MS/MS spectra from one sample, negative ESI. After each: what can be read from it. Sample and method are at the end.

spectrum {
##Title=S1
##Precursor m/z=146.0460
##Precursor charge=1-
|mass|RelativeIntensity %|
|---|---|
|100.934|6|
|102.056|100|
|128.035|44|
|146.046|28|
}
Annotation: C5H9NO4, seen as [M-H]-; assigned to glutamic acid, NC(CCC(=O)O)C(=O)O. Estimated probability 0.94. It comes off at 11.7 min. CE 77.
Ranked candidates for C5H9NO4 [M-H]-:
- 94% glutamic acid, NC(CCC(=O)O)C(=O)O
- 6% other
Annotated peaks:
- 102.056 = C4H8NO2- (loss of CO2)
- 128.035 = C5H6NO3- (loss of H2O)
- 146.046 = precursor

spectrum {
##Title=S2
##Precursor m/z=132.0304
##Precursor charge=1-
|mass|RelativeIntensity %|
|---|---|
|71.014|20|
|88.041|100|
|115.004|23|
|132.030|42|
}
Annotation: C4H7NO4, seen as [M-H]-; assigned to Aspartic acid, NC(CC(=O)O)C(=O)O. Estimated probability 0.97. It comes off at 11.7 min. CE 77.
Ranked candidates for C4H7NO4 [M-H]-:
- 97% Aspartic acid, NC(CC(=O)O)C(=O)O
- 3% other
Annotated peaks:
- 71.014 = C3H3O2- (loss of CH3NO2)
- 88.041 = C3H6NO2- (loss of CO2)
- 115.004 = C4H3O4- (loss of NH3)
- 132.030 = precursor

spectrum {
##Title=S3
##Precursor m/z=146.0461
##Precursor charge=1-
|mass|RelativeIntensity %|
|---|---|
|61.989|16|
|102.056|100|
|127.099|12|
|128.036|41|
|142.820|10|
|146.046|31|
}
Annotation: Ion formula C5H8NO4-; adduct and structure open. Estimated probability 1.00. It comes off at 11.8 min. CE 77.
Annotated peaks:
- 102.056 = C4H8NO2- (loss of CO2)
- 128.036 = C5H6NO3- (loss of H2O)
- 146.046 = precursor

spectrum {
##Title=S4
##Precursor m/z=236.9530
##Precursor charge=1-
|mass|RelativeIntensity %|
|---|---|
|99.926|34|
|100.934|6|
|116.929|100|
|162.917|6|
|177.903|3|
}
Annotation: Unassigned. It comes off at 11.7 min. CE 77.

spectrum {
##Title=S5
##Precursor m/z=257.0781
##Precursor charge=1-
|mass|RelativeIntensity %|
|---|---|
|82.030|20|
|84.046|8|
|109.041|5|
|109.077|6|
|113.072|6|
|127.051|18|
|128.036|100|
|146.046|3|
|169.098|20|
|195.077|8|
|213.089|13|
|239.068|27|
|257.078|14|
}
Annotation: Ion formula C10H13N2O6-; adduct and structure open. Estimated probability 1.00. It comes off at 11.8 min. CE 77.
Annotated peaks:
- 82.030 = C4H4NO-
- 84.046 = C4H6NO-
- 109.041 = C5H5N2O-
- 109.077 = C6H9N2-
- 113.072 = C5H9N2O-
- 127.051 = C5H7N2O2-
- 128.036 = C5H6NO3-
- 169.098 = C8H13N2O2- (loss of C2O4)
- 195.077 = C9H11N2O3- (loss of CH2O3)
- 213.089 = C9H13N2O4- (loss of CO2)
- 239.068 = C10H11N2O5- (loss of H2O)
- 257.078 = precursor

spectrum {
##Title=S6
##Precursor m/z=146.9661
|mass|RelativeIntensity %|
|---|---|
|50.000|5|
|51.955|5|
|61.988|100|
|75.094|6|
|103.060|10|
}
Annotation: Not annotated. It comes off at 11.6 min. CE 77.

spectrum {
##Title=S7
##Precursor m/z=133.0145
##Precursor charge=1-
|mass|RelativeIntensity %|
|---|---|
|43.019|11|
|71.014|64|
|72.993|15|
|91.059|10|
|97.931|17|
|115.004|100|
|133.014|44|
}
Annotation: Ion formula C4H5O5-; adduct and structure open. Estimated probability 1.00. It comes off at 11.6 min. CE 77.
Annotated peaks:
- 43.019 = C2H3O- (loss of C2H2O4)
- 71.014 = C3H3O2- (loss of CH2O3)
- 72.993 = C2HO3- (loss of C2H4O2)
- 115.004 = C4H3O4- (loss of H2O)
- 133.014 = precursor

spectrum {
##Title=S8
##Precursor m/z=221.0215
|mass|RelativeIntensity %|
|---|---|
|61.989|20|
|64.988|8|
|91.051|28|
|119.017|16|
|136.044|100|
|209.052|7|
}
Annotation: Not annotated. It comes off at 11.6 min. CE 77.

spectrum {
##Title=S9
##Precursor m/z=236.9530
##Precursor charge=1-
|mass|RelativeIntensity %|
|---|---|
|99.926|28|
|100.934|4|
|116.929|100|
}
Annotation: No confident match or formula. It comes off at 11.8 min. CE 77.

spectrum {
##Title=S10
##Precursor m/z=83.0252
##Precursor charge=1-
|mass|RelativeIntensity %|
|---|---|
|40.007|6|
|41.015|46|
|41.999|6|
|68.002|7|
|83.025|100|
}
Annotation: Likely formula C3H4N2O ([M-H]-, ion C3H3N2O-). Estimated probability 0.99. It comes off at 11.7 min. CE 77.
Ranked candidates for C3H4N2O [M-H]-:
- 43% N-cyanoacetamide, CC(=O)NC#N
- 57% other
Annotated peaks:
- 41.999 = CNO- (loss of C2H3N)
- 68.002 = C2N2O-•
- 83.025 = precursor

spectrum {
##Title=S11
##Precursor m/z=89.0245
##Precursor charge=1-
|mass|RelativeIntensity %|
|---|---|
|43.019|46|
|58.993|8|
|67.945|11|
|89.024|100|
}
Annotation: Ion formula C3H5O3-; adduct and structure open. Estimated probability 1.00. It comes off at 11.6 min. CE 77.
Annotated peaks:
- 43.019 = C2H3O- (loss of CH2O2)
- 89.024 = precursor

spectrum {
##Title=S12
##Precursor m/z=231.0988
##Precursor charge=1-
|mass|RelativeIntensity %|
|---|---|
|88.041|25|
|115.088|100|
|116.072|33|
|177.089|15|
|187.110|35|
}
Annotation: Likely formula C9H16N2O5 ([M-H]-, ion C9H15N2O5-). Estimated probability 0.90. It comes off at 11.7 min. CE 77.
Ranked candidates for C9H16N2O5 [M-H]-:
- 5% H-val-asp-oh, CC(C)C(N)C(=O)NC(CC(=O)O)C(=O)O
- 5% Aspartyl-Valine, CC(C)C(NC(=O)C(N)CC(=O)O)C(=O)O
- 90% other
Annotated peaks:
- 88.041 = C3H6NO2-
- 115.088 = C5H11N2O-
- 116.072 = C5H10NO2-
- 177.089 = C6H13N2O4- (loss of C3H2O)

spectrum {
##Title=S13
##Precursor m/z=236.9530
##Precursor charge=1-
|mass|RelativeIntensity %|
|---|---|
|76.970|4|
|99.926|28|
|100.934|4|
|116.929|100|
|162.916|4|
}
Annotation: No annotation. It comes off at 11.7 min. CE 77.

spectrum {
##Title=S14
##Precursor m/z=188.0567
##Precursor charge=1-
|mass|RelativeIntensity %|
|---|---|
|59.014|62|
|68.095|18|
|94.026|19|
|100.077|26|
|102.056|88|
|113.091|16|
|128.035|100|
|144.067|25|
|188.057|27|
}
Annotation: C7H11NO5, [M-H]-: N-acetyl-dl-glutamic acid or an isomer (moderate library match). CC(O)=NC(CCC(=O)O)C(=O)O. It comes off at 11.7 min. CE 77.
Annotated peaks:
- 59.014 = C2H3O2-
- 100.077 = C5H10NO- (loss of C2O4)
- 102.056 = C4H8NO2- (loss of C3H2O3)
- 128.035 = C5H6NO3- (loss of C2H4O2)
- 144.067 = C6H10NO3- (loss of CO2)
- 188.057 = precursor

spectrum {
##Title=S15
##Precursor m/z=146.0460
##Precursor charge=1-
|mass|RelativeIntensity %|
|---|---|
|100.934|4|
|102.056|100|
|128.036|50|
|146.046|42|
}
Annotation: Level 2: glutamic acid | C5H9NO4 | [M-H]- | NC(CCC(=O)O)C(=O)O. It comes off at 11.6 min. CE 77.
Annotated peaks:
- 102.056 = C4H8NO2- (loss of CO2)
- 128.036 = C5H6NO3- (loss of H2O)
- 146.046 = precursor

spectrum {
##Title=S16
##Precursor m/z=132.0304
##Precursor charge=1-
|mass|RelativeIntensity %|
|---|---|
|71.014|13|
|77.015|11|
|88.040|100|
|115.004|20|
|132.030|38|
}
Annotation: C4H7NO4, seen as [M-H]-; assigned to Aspartic acid, NC(CC(=O)O)C(=O)O. Class: Carboxylic acids and derivatives. Estimated probability 0.97. It comes off at 11.8 min. CE 77.
Ranked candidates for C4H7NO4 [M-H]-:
- 97% Aspartic acid, NC(CC(=O)O)C(=O)O
- 3% other
Annotated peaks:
- 71.014 = C3H3O2- (loss of CH3NO2)
- 88.040 = C3H6NO2- (loss of CO2)
- 115.004 = C4H3O4- (loss of NH3)
- 132.030 = precursor

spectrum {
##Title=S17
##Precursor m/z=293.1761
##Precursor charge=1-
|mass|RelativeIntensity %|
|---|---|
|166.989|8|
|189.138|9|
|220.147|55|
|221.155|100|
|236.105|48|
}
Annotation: Ion formula C17H25O4-; adduct and structure open. Estimated probability 1.00. It comes off at 11.6 min. CE 77.
Annotated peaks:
- 220.147 = C14H20O2-•
- 221.155 = C14H21O2- (loss of C3H4O2)
- 236.105 = C13H16O4-•

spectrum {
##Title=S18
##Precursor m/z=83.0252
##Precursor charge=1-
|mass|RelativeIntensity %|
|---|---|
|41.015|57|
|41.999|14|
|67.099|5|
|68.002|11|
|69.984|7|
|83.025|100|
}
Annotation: Likely formula C3H4N2O ([M-H]-, ion C3H3N2O-). Estimated probability 0.99. It comes off at 11.8 min. CE 77.
Ranked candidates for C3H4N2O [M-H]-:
- 37% N-cyanoacetamide, CC(=O)NC#N
- 63% other
Annotated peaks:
- 41.999 = CNO- (loss of C2H3N)
- 68.002 = C2N2O-•
- 83.025 = precursor

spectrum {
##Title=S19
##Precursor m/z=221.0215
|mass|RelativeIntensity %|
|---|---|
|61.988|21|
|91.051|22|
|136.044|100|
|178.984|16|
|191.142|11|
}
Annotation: Unknown. It comes off at 11.8 min. CE 77.

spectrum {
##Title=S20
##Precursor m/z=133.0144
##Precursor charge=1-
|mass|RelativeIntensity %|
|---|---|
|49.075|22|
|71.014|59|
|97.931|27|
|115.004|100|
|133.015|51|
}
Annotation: Ion formula C4H5O5-; adduct and structure open. Estimated probability 1.00. It comes off at 11.8 min. CE 77.
Annotated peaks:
- 71.014 = C3H3O2- (loss of CH2O3)
- 115.004 = C4H3O4- (loss of H2O)
- 133.015 = precursor

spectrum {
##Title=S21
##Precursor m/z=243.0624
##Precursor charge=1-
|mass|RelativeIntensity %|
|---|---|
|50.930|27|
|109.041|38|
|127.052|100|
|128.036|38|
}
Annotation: Ion formula C9H11N2O6-; adduct and structure open. Class: Carboxylic acids and derivatives. Estimated probability 0.99. It comes off at 11.7 min. CE 77.
Ranked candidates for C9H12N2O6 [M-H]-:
- 12% PyroGlu-Asp, O=C(O)CC(NC(=O)C1CCC(=O)N1)C(=O)O
- 10% CC1NC(=O)COC(=O)COC(=O)CNC1=O (in silico)
- 6% C=COC(=O)C(=O)NC(CCC(N)=O)C(=O)O (in silico)
- 72% other
Annotated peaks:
- 109.041 = C5H5N2O-
- 127.052 = C5H7N2O2-
- 128.036 = C5H6NO3-

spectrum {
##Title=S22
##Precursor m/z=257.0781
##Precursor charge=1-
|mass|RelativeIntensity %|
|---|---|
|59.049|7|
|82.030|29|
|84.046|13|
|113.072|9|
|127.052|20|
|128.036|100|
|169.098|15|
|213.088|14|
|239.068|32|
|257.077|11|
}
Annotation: Ion formula C10H13N2O6-; adduct and structure open. Estimated probability 1.00. It comes off at 11.6 min. CE 77.
Annotated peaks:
- 82.030 = C4H4NO-
- 84.046 = C4H6NO-
- 113.072 = C5H9N2O-
- 127.052 = C5H7N2O2-
- 128.036 = C5H6NO3-
- 169.098 = C8H13N2O2- (loss of C2O4)
- 213.088 = C9H13N2O4- (loss of CO2)
- 239.068 = C10H11N2O5- (loss of H2O)
- 257.077 = precursor

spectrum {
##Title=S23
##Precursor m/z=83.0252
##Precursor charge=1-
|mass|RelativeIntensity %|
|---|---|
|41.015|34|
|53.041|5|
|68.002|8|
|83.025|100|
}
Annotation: Likely formula C3H4N2O ([M-H]-, ion C3H3N2O-). Estimated probability 0.97. It comes off at 11.7 min. CE 77.
Ranked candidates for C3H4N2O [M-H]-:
- 36% N-cyanoacetamide, CC(=O)NC#N
- 64% other
Annotated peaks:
- 68.002 = C2N2O-•
- 83.025 = precursor

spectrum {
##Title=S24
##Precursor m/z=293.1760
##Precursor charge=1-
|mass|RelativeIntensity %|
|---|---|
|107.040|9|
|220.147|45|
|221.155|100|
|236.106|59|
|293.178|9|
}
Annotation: Likely formula C17H26O4 ([M-H]-, ion C17H25O4-). Estimated probability 0.97. It comes off at 11.7 min. CE 77.
Ranked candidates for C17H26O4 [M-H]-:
- 36% CC(C)(C)C1=CC(O)(CCC(=O)O)C=C(C(C)(C)C)C1=O
- 4% CCOC(=O)C1=CC(O)(C(C)(C)C)C(=O)C(C(C)(C)C)=C1
- 4% (3,5-ditert-butyl-4-hydroxyphenyl) 3-hydroxypropanoate, CC(C)(C)c1cc(OC(=O)CCO)cc(C(C)(C)C)c1O
- 56% other
Annotated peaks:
- 220.147 = C14H20O2-•
- 221.155 = C14H21O2- (loss of C3H4O2)
- 236.106 = C13H16O4-•
- 293.178 = precursor

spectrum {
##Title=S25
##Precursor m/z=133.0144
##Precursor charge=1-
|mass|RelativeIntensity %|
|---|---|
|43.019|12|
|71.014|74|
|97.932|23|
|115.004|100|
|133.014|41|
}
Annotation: Ion formula C4H5O5-; adduct and structure open. Estimated probability 1.00. It comes off at 11.7 min. CE 77.
Annotated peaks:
- 43.019 = C2H3O- (loss of C2H2O4)
- 71.014 = C3H3O2- (loss of CH2O3)
- 115.004 = C4H3O4- (loss of H2O)
- 133.014 = precursor

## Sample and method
Sample origin: Escherichia coli
Acquired on: Thermo Orbitrap Exploris 240
Sample metadata: strain: clinical isolate; treatment: untreated growth control; time: 4 h; material: bacterial cell pellet
Project: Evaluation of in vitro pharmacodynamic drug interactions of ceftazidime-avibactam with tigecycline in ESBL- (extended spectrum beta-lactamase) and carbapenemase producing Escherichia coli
